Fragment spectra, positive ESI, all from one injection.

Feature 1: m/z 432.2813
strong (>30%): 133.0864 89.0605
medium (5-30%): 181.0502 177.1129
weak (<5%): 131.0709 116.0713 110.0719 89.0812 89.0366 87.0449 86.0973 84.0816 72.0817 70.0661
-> [M+NH4]+ of C18H38O10: Nonaethylene glycol, OCCOCCOCCOCCOCCOCCOCCOCCOCCO, or an isomer much like it. Confidence 0.91. tR 11.5 min.
Assigned peaks: 87.0449 = C4H7O2+; 89.0605 = C4H9O2+; 133.0864 = C6H13O3+; 177.1129 = C8H17O4+; 181.0502 = C9H9O4+
Possible structures for C18H38O10 [M+NH4]+ (probability): Nonaethylene glycol, OCCOCCOCCOCCOCCOCCOCCOCCOCCO (43%); other (57%)

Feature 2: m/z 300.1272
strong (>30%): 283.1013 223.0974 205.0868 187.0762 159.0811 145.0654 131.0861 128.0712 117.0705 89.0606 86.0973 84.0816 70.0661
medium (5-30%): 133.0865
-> The ion is best explained as C14H22NO4S+. tR 11.4 min.
Assigned peaks: 70.0661 = C4H8N+; 84.0816 = C5H10N+; 86.0973 = C5H12N+; 117.0705 = C9H9+; 128.0712 = C6H10NO2+; 131.0861 = C10H11+; 145.0654 = C10H9O+; 159.0811 = C11H11O+; 187.0762 = C12H11O2+; 205.0868 = C12H13O3+ loss of C2H9NOS; 223.0974 = C12H15O4+ loss of C2H7NS; 283.1013 = C14H19O4S+ loss of NH3

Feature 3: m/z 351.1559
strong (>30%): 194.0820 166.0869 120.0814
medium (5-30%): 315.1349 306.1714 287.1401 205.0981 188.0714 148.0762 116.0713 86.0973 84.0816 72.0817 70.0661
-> C17H23N2O6+; most likely C17H22N2O6 as [M+H]+. No structure assigned. Confidence 0.76. tR 11.5 min.
Assigned peaks: 70.0661 = C4H8N+; 72.0817 = C4H10N+; 84.0816 = C5H10N+; 86.0973 = C5H12N+; 116.0713 = C5H10NO2+; 120.0814 = C8H10N+; 148.0762 = C9H10NO+; 166.0869 = C9H12NO2+; 188.0714 = C11H10NO2+; 194.0820 = C10H12NO3+; 205.0981 = C11H13N2O2+; 287.1401 = C16H19N2O3+ loss of CH2O2 + H2O; 315.1349 = C17H19N2O4+ loss of 2 H2O

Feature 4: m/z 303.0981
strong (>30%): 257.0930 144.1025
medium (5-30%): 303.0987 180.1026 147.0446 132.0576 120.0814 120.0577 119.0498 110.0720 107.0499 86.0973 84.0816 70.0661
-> Tentative composition C15H15N2O5+. Confidence 0.61. tR 11.6 min.
Assigned peaks: 70.0661 = C4H8N+; 84.0816 = C5H10N+; 107.0499 = C7H7O+; 119.0498 = C8H7O+; 120.0577 = C8H8O+•; 120.0814 = C8H10N+; 132.0576 = C9H8O+•; 147.0446 = C9H7O2+; 257.0930 = C14H13N2O3+ loss of CH2O2; 303.0987 = precursor

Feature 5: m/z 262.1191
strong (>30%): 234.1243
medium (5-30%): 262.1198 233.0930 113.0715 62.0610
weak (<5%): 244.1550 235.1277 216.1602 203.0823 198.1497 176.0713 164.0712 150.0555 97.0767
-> C13H16N3O3+; most likely C13H15N3O3 as [M+H]+. No structure assigned. Class: Azolidines. Confidence 0.96. tR 11.4 min.
Assigned peaks: 62.0610 = C2H8NO+; 113.0715 = C5H9N2O+; 233.0930 = C12H13N2O3+ loss of CH3N; 234.1243 = C12H16N3O2+ loss of CO; 262.1198 = precursor

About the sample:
Source given for the study: C57BL/6
Mass spectrometer: Q-Exactive
Study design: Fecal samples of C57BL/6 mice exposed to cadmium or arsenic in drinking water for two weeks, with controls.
This injection: method: nanoLC Q-Exactive positive DDA
Study: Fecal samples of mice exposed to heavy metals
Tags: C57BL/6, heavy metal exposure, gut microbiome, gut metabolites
